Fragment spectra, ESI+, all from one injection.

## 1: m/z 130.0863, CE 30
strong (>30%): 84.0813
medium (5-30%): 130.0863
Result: [M+H]+ of Pipecolic acid (C6H11NO2); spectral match. O=C(O)C1CCCCN1. Retention 1048 s.

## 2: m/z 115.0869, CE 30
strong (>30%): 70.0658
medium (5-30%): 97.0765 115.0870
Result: Assigned ions: 97.0765 C5H9N2+, 70.0658 C4H8N+. Composition C5H11N2O+; not identified further. Class: Carboxylic acids and derivatives. Estimated probability 1.00. Retention 1049 s.
Candidates, with the chance of each: 3-aminopiperidin-2-one, NC1CCCNC1=O as [M+H]+ 0.34 | Ornithine, NCCCC(N)C(=O)O as [M+H-H2O]+ 0.28 | prolinamide, NC(=O)C1CCCN1 as [M+H]+ 0.07 | other 0.31

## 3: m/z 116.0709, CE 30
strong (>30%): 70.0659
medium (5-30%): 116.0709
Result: Best structure, with high confidence: Proline, O=C(O)C1CCCN1 (C5H9NO2, [M+H]+). Class: Carboxylic acids and derivatives. Estimated probability 0.92. Retention 1051 s.
Candidates for C5H9NO2 [M+H]+, with the chance of each: Proline, O=C(O)C1CCCN1 0.92 | other 0.08

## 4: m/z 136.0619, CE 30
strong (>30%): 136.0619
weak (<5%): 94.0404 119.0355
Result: Assigned ions: 119.0355 C5H3N4+, 94.0404 C4H4N3+. Composition C5H6N5+; not identified further. Estimated probability 1.00. Retention 1051 s.

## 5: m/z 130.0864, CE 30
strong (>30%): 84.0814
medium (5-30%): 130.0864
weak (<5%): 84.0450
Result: Composition C6H12NO2+; not identified further. Class: Carboxylic acids and derivatives. Estimated probability 1.00. Retention 1052 s.

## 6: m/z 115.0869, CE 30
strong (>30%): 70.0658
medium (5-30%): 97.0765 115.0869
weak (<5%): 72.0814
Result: Peaks explained: 97.0765 C5H9N2+, 70.0658 C4H8N+. Composition C5H11N2O+; not identified further. Class: Carboxylic acids and derivatives. Estimated probability 1.00. Retention 1053 s.
Candidates, with the chance of each: 3-aminopiperidin-2-one, NC1CCCNC1=O as [M+H]+ 0.34 | Ornithine, NCCCC(N)C(=O)O as [M+H-H2O]+ 0.28 | prolinamide, NC(=O)C1CCCN1 as [M+H]+ 0.07 | other 0.31

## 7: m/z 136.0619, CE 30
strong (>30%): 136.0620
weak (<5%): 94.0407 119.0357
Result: Composition C5H6N5+; not identified further. Estimated probability 1.00. Retention 1054 s.

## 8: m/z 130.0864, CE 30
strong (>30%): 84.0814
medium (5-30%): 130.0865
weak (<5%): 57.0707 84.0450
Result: Fragment formulas: 84.0814 C5H10N+, 84.0450 C4H6NO+. Composition C6H12NO2+; not identified further. Class: Carboxylic acids and derivatives. Estimated probability 1.00. Retention 1056 s.

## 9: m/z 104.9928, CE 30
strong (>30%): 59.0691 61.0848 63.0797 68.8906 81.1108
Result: Not annotated. Retention 1056 s.

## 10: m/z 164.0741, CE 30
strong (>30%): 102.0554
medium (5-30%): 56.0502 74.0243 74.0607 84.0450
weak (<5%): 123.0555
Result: Fragment formulas: 102.0554 C4H8NO2+, 74.0607 C3H8NO+, 74.0243 C2H4NO2+, 56.0502 C3H6N+. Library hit: S-methylmethionine; C6H14NO2S; [M]+; C[S+](C)CCC(N)C(=O)O. (Carboxylic acids and derivatives). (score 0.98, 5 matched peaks). Retention 1058 s.

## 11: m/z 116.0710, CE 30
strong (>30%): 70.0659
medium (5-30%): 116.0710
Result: Composition C5H10NO2+; not identified further. Class: Carboxylic acids and derivatives. Estimated probability 0.92. Retention 1058 s.
Candidates for C5H9NO2 [M+H]+, with the chance of each: Proline, O=C(O)C1CCCN1 0.32 | other 0.68

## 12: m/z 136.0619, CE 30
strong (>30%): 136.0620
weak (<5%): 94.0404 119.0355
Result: Fragments: 119.0355 C5H3N4+, 94.0404 C4H4N3+. Composition C5H6N5+; not identified further. Estimated probability 1.00. Retention 1058 s.

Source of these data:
Organism or sample type: Mus musculus
Mass spectrometer: Thermo Q Exactive HF-X Orbitrap
Material: Liver
Extract: acetonitrile/methanol/water 4/4/2
Method: HILIC positive mode
Genotype: wild type
Treatment: fed (control)
Title: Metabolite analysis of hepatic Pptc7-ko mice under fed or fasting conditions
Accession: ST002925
